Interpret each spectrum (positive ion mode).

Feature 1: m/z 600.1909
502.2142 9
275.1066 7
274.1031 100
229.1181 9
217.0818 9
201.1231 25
C20H35N5O14P+; most likely C20H34N5O14P as [M+H]+. No structure assigned. Likely class: Polypeptides. tR 39 s.
Peak formulas, by exact mass: 201.1231: C9H17N2O3+; 217.0818: C8H13N2O5+; 229.1181: C10H17N2O4+; 274.1031: C10H16N3O6+; 502.2142: C20H32N5O10+ (loss of H3PO4)

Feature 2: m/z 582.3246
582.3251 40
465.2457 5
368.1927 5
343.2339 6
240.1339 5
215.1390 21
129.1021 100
C26H44N7O8+; most likely C26H43N7O8 as [M+H]+. No structure assigned. Likely class: Polypeptides. tR 39 s.
Peak formulas, by exact mass: 129.1021: C6H13N2O+; 215.1390: C10H19N2O3+; 240.1339: C11H18N3O3+; 343.2339: C16H31N4O4+; 368.1927: C16H26N5O5+; 582.3251: precursor

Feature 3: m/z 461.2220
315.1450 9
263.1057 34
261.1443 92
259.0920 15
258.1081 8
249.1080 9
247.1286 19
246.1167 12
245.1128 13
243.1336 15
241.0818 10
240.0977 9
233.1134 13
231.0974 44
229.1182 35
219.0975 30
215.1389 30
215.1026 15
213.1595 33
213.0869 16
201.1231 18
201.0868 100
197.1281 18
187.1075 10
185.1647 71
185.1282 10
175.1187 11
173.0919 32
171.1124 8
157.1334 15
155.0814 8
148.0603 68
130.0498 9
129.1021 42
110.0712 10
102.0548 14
C19H33N4O9+; most likely C19H32N4O9 as [M+H]+. No structure assigned. Likely class: Polypeptides. tR 41 s.
Peak formulas, by exact mass: 102.0548: C4H8NO2+; 110.0712: C5H8N3+; 129.1021: C6H13N2O+; 130.0498: C5H8NO3+; 148.0603: C5H10NO4+; 155.0814: C7H11N2O2+; 157.1334: C8H17N2O+; 171.1124: C8H15N2O2+; 173.0919: C7H13N2O3+; 175.1187: C6H15N4O2+; 185.1282: C9H17N2O2+; 185.1647: C10H21N2O+; 187.1075: C8H15N2O3+; 197.1281: C10H17N2O2+; 201.0868: C8H13N2O4+; 201.1231: C9H17N2O3+; 213.0869: C9H13N2O4+; 213.1595: C11H21N2O2+; 215.1026: C9H15N2O4+; 215.1389: C10H19N2O3+; 219.0975: C8H15N2O5+; 229.1182: C10H17N2O4+; 231.0974: C9H15N2O5+; 233.1134: C9H17N2O5+; 240.0977: C10H14N3O4+; 241.0818: C10H13N2O5+; 243.1336: C11H19N2O4+; 245.1128: C10H17N2O5+; 247.1286: C10H19N2O5+; 249.1080: C9H17N2O6+; 258.1081: C10H16N3O5+; 259.0920: C10H15N2O6+; 261.1443: C11H21N2O5+

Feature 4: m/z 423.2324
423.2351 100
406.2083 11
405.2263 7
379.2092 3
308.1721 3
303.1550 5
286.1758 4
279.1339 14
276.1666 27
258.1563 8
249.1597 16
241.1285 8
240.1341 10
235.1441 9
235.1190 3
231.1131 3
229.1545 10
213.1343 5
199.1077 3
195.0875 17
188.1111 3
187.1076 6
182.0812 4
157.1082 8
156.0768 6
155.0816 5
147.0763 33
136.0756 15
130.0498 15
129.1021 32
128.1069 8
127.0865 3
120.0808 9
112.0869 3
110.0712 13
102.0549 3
C19H31N6O5+; most likely C19H30N6O5 as [M+H]+. No structure assigned. Likely class: Polypeptides. tR 41 s.
Peak formulas, by exact mass: 102.0549: C4H8NO2+; 110.0712: C5H8N3+; 112.0869: C5H10N3+; 120.0808: C8H10N+; 127.0865: C6H11N2O+; 128.1069: C7H14NO+; 129.1021: C6H13N2O+; 130.0498: C5H8NO3+; 136.0756: C8H10NO+; 147.0763: C5H11N2O3+; 155.0816: C7H11N2O2+; 156.0768: C6H10N3O2+; 157.1082: C6H13N4O+; 182.0812: C9H12NO3+; 187.1076: C8H15N2O3+; 195.0875: C8H11N4O2+; 199.1077: C9H15N2O3+; 213.1343: C9H17N4O2+; 229.1545: C11H21N2O3+; 231.1131: C13H15N2O2+; 235.1190: C11H15N4O2+; 235.1441: C13H19N2O2+; 240.1341: C11H18N3O3+; 241.1285: C10H17N4O3+; 249.1597: C14H21N2O2+; 258.1563: C10H20N5O3+; 276.1666: C10H22N5O4+; 279.1339: C14H19N2O4+; 286.1758: C13H24N3O4+; 303.1550: C14H19N6O2+; 308.1721: C14H22N5O3+; 379.2092: C17H27N6O4+ (loss of C2H4O); 405.2263: C19H29N6O4+ (loss of H2O); 406.2083: C19H28N5O5+ (loss of NH3); 423.2351: precursor

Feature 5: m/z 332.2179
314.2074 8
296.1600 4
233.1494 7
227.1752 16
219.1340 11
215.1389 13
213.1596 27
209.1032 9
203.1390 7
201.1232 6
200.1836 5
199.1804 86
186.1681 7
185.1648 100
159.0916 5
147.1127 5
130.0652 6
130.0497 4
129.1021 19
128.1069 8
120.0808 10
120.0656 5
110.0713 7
C15H30N3O5+; most likely C15H29N3O5 as [M+H]+. No structure assigned. tR 44 s.
Peak formulas, by exact mass: 110.0713: C5H8N3+; 120.0656: C4H10NO3+; 120.0808: C8H10N+; 128.1069: C7H14NO+; 129.1021: C6H13N2O+; 130.0497: C5H8NO3+; 130.0652: C9H8N+; 147.1127: C6H15N2O2+; 159.0916: C10H11N2+; 185.1648: C10H21N2O+; 199.1804: C11H23N2O+; 201.1232: C9H17N2O3+; 203.1390: C9H19N2O3+; 213.1596: C11H21N2O2+; 215.1389: C10H19N2O3+; 219.1340: C9H19N2O4+; 227.1752: C12H23N2O2+; 233.1494: C10H21N2O4+ (loss of C5H9NO); 314.2074: C15H28N3O4+ (loss of H2O)

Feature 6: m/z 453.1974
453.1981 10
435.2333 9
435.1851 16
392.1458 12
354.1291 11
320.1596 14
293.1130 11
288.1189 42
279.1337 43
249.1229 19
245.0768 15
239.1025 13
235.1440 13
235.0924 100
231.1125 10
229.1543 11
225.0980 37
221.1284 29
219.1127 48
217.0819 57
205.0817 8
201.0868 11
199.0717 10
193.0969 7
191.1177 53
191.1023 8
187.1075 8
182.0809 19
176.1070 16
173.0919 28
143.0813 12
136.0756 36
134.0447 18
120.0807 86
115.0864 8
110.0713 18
C20H29N4O8+; most likely C20H28N4O8 as [M+H]+. No structure assigned. tR 46 s.
Peak formulas, by exact mass: 110.0713: C5H8N3+; 115.0864: C5H11N2O+; 120.0807: C8H10N+; 134.0447: C4H8NO4+; 136.0756: C8H10NO+; 143.0813: C6H11N2O2+; 173.0919: C7H13N2O3+; 176.1070: C11H14NO+; 182.0809: C9H12NO3+; 187.1075: C8H15N2O3+; 191.1023: C7H15N2O4+; 191.1177: C11H15N2O+; 193.0969: C10H13N2O2+; 199.0717: C8H11N2O4+; 201.0868: C8H13N2O4+; 205.0817: C7H13N2O5+; 217.0819: C8H13N2O5+; 219.1127: C12H15N2O2+; 221.1284: C12H17N2O2+; 229.1543: C11H21N2O3+; 231.1125: C13H15N2O2+; 235.0924: C8H15N2O6+; 235.1440: C13H19N2O2+; 239.1025: C11H15N2O4+; 245.0768: C9H13N2O6+; 249.1229: C13H17N2O3+; 279.1337: C14H19N2O4+; 288.1189: C11H18N3O6+; 293.1130: C14H17N2O5+; 320.1596: C16H22N3O4+; 354.1291: C15H20N3O7+ (loss of C5H9NO); 392.1458: C18H22N3O7+ (loss of C2H7NO); 435.1851: C20H27N4O7+ (loss of H2O); 453.1981: precursor
Structure candidates for C20H28N4O8 [M+H]+, most likely first: 0.12 CC(NC(=O)C(N)Cc1ccccc1)C(=O)NC(C(=O)NC(CC(=O)O)C(=O)O)C(C)O (in silico); 0.05 CC(N)C(=O)NC(Cc1ccccc1)C(=O)NC(C(=O)NC(CC(=O)O)C(=O)O)C(C)O (in silico); 0.83 something else

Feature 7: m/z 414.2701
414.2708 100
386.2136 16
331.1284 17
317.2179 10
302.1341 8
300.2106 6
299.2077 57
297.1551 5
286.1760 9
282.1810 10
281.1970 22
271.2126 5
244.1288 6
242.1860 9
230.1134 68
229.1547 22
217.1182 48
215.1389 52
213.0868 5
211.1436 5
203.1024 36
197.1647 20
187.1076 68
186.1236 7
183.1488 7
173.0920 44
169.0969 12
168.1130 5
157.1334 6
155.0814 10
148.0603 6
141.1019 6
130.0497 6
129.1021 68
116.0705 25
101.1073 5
C19H36N5O5+; most likely C19H35N5O5 as [M+H]+. No structure assigned. tR 50 s.
Peak formulas, by exact mass: 101.1073: C5H13N2+; 116.0705: C5H10NO2+; 129.1021: C6H13N2O+; 130.0497: C5H8NO3+; 141.1019: C7H13N2O+; 148.0603: C5H10NO4+; 155.0814: C7H11N2O2+; 157.1334: C8H17N2O+; 168.1130: C8H14N3O+; 169.0969: C8H13N2O2+; 173.0920: C7H13N2O3+; 183.1488: C10H19N2O+; 186.1236: C8H16N3O2+; 187.1076: C8H15N2O3+; 197.1647: C11H21N2O+; 203.1024: C8H15N2O4+; 211.1436: C11H19N2O2+; 213.0868: C9H13N2O4+; 215.1389: C10H19N2O3+; 217.1182: C9H17N2O4+; 229.1547: C11H21N2O3+; 230.1134: C9H16N3O4+; 242.1860: C12H24N3O2+; 244.1288: C10H18N3O4+; 271.2126: C13H27N4O2+; 281.1970: C14H25N4O2+; 282.1810: C14H24N3O3+; 286.1760: C13H24N3O4+; 297.1551: C13H21N4O4+; 299.2077: C14H27N4O3+; 317.2179: C14H29N4O4+ (loss of C5H7NO); 414.2708: precursor

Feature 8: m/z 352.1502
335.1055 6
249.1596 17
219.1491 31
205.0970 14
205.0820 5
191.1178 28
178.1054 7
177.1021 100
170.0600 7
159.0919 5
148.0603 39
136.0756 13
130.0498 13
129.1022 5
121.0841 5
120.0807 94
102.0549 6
C16H22N3O6+; most likely C16H21N3O6 as [M+H]+. No structure assigned. tR 52 s.
Peak formulas, by exact mass: 102.0549: C4H8NO2+; 120.0807: C8H10N+; 129.1022: C6H13N2O+; 130.0498: C5H8NO3+; 136.0756: C8H10NO+; 148.0603: C5H10NO4+; 159.0919: C10H11N2+; 170.0600: C11H8NO+; 177.1021: C10H13N2O+; 191.1178: C11H15N2O+; 205.0820: C7H13N2O5+; 205.0970: C11H13N2O2+; 219.1491: C13H19N2O+; 249.1596: C14H21N2O2+
Structure candidates for C16H21N3O6 [M+H]+, most likely first: 0.05 Gly-Phe-Glu, NCC(=O)NC(Cc1ccccc1)C(=O)NC(CCC(=O)O)C(=O)O; 0.05 Phe-Gly-Glu, NC(Cc1ccccc1)C(=O)NCC(=O)NC(CCC(=O)O)C(=O)O; 0.90 something else

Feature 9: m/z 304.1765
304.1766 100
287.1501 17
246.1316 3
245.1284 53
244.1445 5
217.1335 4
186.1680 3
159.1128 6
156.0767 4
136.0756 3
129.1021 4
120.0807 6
C15H22N5O2+; most likely C15H21N5O2 as [M+H]+. No structure assigned. Likely class: Carboxylic acids and derivatives. tR 53 s.
Peak formulas, by exact mass: 120.0807: C8H10N+; 129.1021: C6H13N2O+; 136.0756: C8H10NO+; 156.0767: C6H10N3O2+; 159.1128: C7H15N2O2+; 217.1335: C13H17N2O+ (loss of C2H5N3O); 244.1445: C14H18N3O+ (loss of CH4N2O); 245.1284: C14H17N2O2+ (loss of CH5N3); 287.1501: C15H19N4O2+ (loss of NH3); 304.1766: precursor
Structure candidates for C15H21N5O2 [M+H]+, most likely first: 0.45 N=C(N)NCCCC1NC(=O)C(Cc2ccccc2)NC1=O; 0.55 something else

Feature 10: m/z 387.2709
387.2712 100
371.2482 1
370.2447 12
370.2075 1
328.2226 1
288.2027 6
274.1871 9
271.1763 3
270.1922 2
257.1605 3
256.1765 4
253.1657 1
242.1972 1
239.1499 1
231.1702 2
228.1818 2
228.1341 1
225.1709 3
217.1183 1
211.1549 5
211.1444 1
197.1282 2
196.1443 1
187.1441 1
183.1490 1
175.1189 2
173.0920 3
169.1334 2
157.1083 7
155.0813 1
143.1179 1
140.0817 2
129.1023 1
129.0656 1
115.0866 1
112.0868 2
Ion formula C17H35N6O4+; adduct and structure open. Likely class: Polypeptides. tR 56 s.
Peak formulas, by exact mass: 112.0868: C5H10N3+; 115.0866: C5H11N2O+; 129.0656: C5H9N2O2+; 129.1023: C6H13N2O+; 140.0817: C6H10N3O+; 143.1179: C7H15N2O+; 155.0813: C7H11N2O2+; 157.1083: C6H13N4O+; 169.1334: C9H17N2O+; 173.0920: C7H13N2O3+; 175.1189: C6H15N4O2+; 183.1490: C10H19N2O+; 187.1441: C9H19N2O2+; 196.1443: C10H18N3O+; 197.1282: C10H17N2O2+; 211.1444: C11H19N2O2+; 211.1549: C10H19N4O+; 217.1183: C9H17N2O4+; 225.1709: C11H21N4O+; 228.1341: C10H18N3O3+; 228.1818: C10H22N5O+; 231.1702: C11H23N2O3+; 239.1499: C11H19N4O2+; 242.1972: C11H24N5O+; 253.1657: C12H21N4O2+; 256.1765: C11H22N5O2+; 257.1605: C11H21N4O3+; 270.1922: C12H24N5O2+; 271.1763: C12H23N4O3+; 274.1871: C11H24N5O3+; 288.2027: C12H26N5O3+ (loss of C5H9NO); 328.2226: C16H30N3O4+ (loss of CH5N3); 370.2447: C17H32N5O4+ (loss of NH3); 387.2712: precursor

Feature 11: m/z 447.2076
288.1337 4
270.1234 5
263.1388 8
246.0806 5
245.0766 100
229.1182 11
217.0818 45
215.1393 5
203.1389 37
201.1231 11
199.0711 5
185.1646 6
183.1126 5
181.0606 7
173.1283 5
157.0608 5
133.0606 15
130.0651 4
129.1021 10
C18H31N4O9+; most likely C18H30N4O9 as [M+H]+. No structure assigned. Likely class: Polypeptides. tR 58 s.
Peak formulas, by exact mass: 129.1021: C6H13N2O+; 130.0651: C9H8N+; 133.0606: C4H9N2O3+; 157.0608: C6H9N2O3+; 173.1283: C8H17N2O2+; 181.0606: C8H9N2O3+; 183.1126: C9H15N2O2+; 185.1646: C10H21N2O+; 199.0711: C8H11N2O4+; 201.1231: C9H17N2O3+; 203.1389: C9H19N2O3+; 215.1393: C10H19N2O3+; 217.0818: C8H13N2O5+; 229.1182: C10H17N2O4+; 245.0766: C9H13N2O6+; 263.1388: C14H19N2O3+; 270.1234: C15H16N3O2+; 288.1337: C15H18N3O3+

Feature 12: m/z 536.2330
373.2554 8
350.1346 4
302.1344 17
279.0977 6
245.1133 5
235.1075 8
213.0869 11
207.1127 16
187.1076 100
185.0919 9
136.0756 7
C24H34N5O9+; most likely C24H33N5O9 as [M+H]+. No structure assigned. Likely class: Polypeptides. tR 62 s.
Peak formulas, by exact mass: 136.0756: C8H10NO+; 185.0919: C8H13N2O3+; 187.1076: C8H15N2O3+; 207.1127: C11H15N2O2+; 213.0869: C9H13N2O4+; 235.1075: C12H15N2O3+; 245.1133: C10H17N2O5+; 279.0977: C13H15N2O5+; 302.1344: C12H20N3O6+; 350.1346: C16H20N3O6+
Structure candidates for C24H33N5O9 [M+H]+, most likely first: 0.16 CC(N)C(=O)NC(Cc1ccc(O)cc1)C(=O)NC(CC(=O)O)C(=O)N1CCCC1C(=O)NC(C)C(=O)O (in silico); 0.84 something else

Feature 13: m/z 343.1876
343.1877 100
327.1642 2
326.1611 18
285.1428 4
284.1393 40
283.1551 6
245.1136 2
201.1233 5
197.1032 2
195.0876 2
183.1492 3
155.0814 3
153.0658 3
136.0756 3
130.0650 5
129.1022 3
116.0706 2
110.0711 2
C17H23N6O2+; most likely C17H22N6O2 as [M+H]+. No structure assigned. tR 63 s.
Peak formulas, by exact mass: 110.0711: C5H8N3+; 116.0706: C5H10NO2+; 129.1022: C6H13N2O+; 130.0650: C9H8N+; 136.0756: C8H10NO+; 153.0658: C7H9N2O2+; 155.0814: C7H11N2O2+; 183.1492: C10H19N2O+; 195.0876: C8H11N4O2+; 197.1032: C8H13N4O2+; 245.1136: C11H13N6O+ (loss of C6H10O); 283.1551: C16H19N4O+ (loss of CH4N2O); 284.1393: C16H18N3O2+ (loss of CH5N3); 326.1611: C17H20N5O2+ (loss of NH3); 343.1877: precursor
Structure candidates for C17H22N6O2 [M+H]+, most likely first: 0.17 NC(N)=NCCCC1NC(=O)C(Cc2c[nH]c3ccccc23)NC1=O; 0.83 something else

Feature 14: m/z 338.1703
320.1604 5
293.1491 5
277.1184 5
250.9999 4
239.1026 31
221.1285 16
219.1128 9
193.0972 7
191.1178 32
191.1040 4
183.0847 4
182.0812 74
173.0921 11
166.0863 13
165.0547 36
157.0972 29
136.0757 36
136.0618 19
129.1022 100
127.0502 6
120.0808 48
C16H24N3O5+; most likely C16H23N3O5 as [M+H]+. No structure assigned. tR 64 s.
Peak formulas, by exact mass: 120.0808: C8H10N+; 127.0502: C5H7N2O2+; 129.1022: C6H13N2O+; 136.0757: C8H10NO+; 157.0972: C7H13N2O2+; 165.0547: C9H9O3+; 166.0863: C9H12NO2+; 173.0921: C7H13N2O3+; 182.0812: C9H12NO3+; 191.1178: C11H15N2O+; 193.0972: C10H13N2O2+; 219.1128: C12H15N2O2+; 221.1285: C12H17N2O2+; 239.1026: C11H15N2O4+ (loss of C5H9NO); 277.1184: C14H17N2O4+ (loss of C2H7NO); 293.1491: C15H21N2O4+ (loss of CH3NO); 320.1604: C16H22N3O4+ (loss of H2O)
Structure candidates for C16H23N3O5 [M+H]+, most likely first: 0.45 Val-Gly-Tyr, CC(C)C(N)C(=O)NCC(=O)NC(Cc1ccc(O)cc1)C(=O)O; 0.13 Gly-Val-Tyr, CC(C)C(NC(=O)CN)C(=O)NC(Cc1ccc(O)cc1)C(=O)O; 0.42 something else

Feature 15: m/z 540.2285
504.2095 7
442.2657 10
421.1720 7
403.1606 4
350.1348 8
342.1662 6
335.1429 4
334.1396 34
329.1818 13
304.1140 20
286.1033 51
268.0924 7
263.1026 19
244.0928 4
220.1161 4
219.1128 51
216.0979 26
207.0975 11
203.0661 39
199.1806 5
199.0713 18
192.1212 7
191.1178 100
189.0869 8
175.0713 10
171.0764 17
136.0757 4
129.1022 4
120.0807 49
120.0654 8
C23H34N5O10+; most likely C23H33N5O10 as [M+H]+. No structure assigned. Likely class: Polypeptides. tR 64 s.
Peak formulas, by exact mass: 120.0654: C4H10NO3+; 120.0807: C8H10N+; 129.1022: C6H13N2O+; 136.0757: C8H10NO+; 171.0764: C7H11N2O3+; 175.0713: C6H11N2O4+; 189.0869: C7H13N2O4+; 191.1178: C11H15N2O+; 199.0713: C8H11N2O4+; 199.1806: C11H23N2O+; 203.0661: C7H11N2O5+; 207.0975: C7H15N2O5+; 216.0979: C8H14N3O4+; 219.1128: C12H15N2O2+; 244.0928: C9H14N3O5+; 263.1026: C13H15N2O4+; 268.0924: C11H14N3O5+; 286.1033: C11H16N3O6+; 304.1140: C11H18N3O7+; 334.1396: C16H20N3O5+; 342.1662: C15H24N3O6+; 350.1348: C16H20N3O6+; 421.1720: C19H25N4O7+; 504.2095: C23H30N5O8+ (loss of 2 H2O)

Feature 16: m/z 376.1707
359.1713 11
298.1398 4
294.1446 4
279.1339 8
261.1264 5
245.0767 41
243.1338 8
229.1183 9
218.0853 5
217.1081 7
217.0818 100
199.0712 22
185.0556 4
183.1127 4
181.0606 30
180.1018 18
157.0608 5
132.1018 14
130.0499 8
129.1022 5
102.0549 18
C15H26N3O8+; most likely C15H25N3O8 as [M+H]+. No structure assigned. tR 64 s.
Peak formulas, by exact mass: 102.0549: C4H8NO2+; 129.1022: C6H13N2O+; 130.0499: C5H8NO3+; 132.1018: C6H14NO2+; 157.0608: C6H9N2O3+; 180.1018: C10H14NO2+; 181.0606: C8H9N2O3+; 183.1127: C9H15N2O2+; 185.0556: C7H9N2O4+; 199.0712: C8H11N2O4+; 217.0818: C8H13N2O5+; 217.1081: C10H17O5+; 229.1183: C10H17N2O4+; 243.1338: C11H19N2O4+; 245.0767: C9H13N2O6+; 279.1339: C14H19N2O4+ (loss of CH7NO4); 294.1446: C14H20N3O4+ (loss of CH6O4); 298.1398: C13H20N3O5+ (loss of C2H6O3)

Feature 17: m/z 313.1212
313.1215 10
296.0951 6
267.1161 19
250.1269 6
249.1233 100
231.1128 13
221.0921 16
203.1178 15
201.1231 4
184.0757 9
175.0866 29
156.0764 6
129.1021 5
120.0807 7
C14H21N2O4S+; most likely C14H20N2O4S as [M+H]+. No structure assigned. Likely class: Carboxylic acids and derivatives. tR 65 s.
Peak formulas, by exact mass: 120.0807: C8H10N+; 129.1021: C6H13N2O+; 175.0866: C10H11N2O+; 184.0757: C12H10NO+; 201.1231: C9H17N2O3+; 203.1178: C12H15N2O+; 221.0921: C11H13N2O3+ (loss of C3H8OS); 231.1128: C13H15N2O2+ (loss of CH6O2S); 249.1233: C13H17N2O3+ (loss of CH4OS); 267.1161: C13H19N2O2S+ (loss of CH2O2); 296.0951: C14H18NO4S+ (loss of NH3); 313.1215: precursor
Structure candidates for C14H20N2O4S [M+H]+, most likely first: 0.22 CS(=O)CCC(N)C(=O)NC(Cc1ccccc1)C(=O)O (in silico); 0.78 something else

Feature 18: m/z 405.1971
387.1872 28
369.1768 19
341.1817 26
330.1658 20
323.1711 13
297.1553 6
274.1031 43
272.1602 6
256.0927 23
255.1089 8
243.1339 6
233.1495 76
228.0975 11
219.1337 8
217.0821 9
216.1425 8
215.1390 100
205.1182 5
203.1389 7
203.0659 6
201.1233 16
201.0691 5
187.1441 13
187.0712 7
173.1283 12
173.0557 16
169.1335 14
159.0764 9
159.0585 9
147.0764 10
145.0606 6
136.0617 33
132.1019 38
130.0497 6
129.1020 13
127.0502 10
C16H29N4O8+; most likely C16H28N4O8 as [M+H]+. No structure assigned. tR 65 s.
Peak formulas, by exact mass: 127.0502: C5H7N2O2+; 129.1020: C6H13N2O+; 130.0497: C5H8NO3+; 132.1019: C6H14NO2+; 145.0606: C5H9N2O3+; 147.0764: C5H11N2O3+; 159.0764: C6H11N2O3+; 169.1335: C9H17N2O+; 173.0557: C6H9N2O4+; 173.1283: C8H17N2O2+; 187.0712: C7H11N2O4+; 187.1441: C9H19N2O2+; 201.1233: C9H17N2O3+; 203.0659: C7H11N2O5+; 203.1389: C9H19N2O3+; 205.1182: C8H17N2O4+; 215.1390: C10H19N2O3+; 217.0821: C8H13N2O5+; 219.1337: C9H19N2O4+; 228.0975: C9H14N3O4+; 233.1495: C10H21N2O4+; 243.1339: C11H19N2O4+; 256.0927: C10H14N3O5+; 272.1602: C12H22N3O4+; 274.1031: C10H16N3O6+; 330.1658: C14H24N3O6+ (loss of C2H5NO2); 341.1817: C15H25N4O5+ (loss of CH2O2 + H2O); 369.1768: C16H25N4O6+ (loss of 2 H2O); 387.1872: C16H27N4O7+ (loss of H2O)
Structure candidates for C16H28N4O8 [M+H]+, most likely first: 0.05 CC(C)CC(NC(=O)C(NC(=O)C(CC(=O)O)NC(=O)CN)C(C)O)C(=O)O (in silico); 0.05 CCC(C)C(NC(=O)C(NC(=O)C(CC(=O)O)NC(=O)CN)C(C)O)C(=O)O (in silico); 0.90 something else

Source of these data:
Sample origin: Streptomyces sp.
Acquired on: Q Exactive
Preparation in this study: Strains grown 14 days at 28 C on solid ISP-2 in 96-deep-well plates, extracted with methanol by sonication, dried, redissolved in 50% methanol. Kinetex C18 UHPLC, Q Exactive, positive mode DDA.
This injection: method: C18 reversed phase, positive mode DDA, Q Exactive; medium: ISP-2 agar; material: culture extract; extract: methanol; time: 14 days
Study: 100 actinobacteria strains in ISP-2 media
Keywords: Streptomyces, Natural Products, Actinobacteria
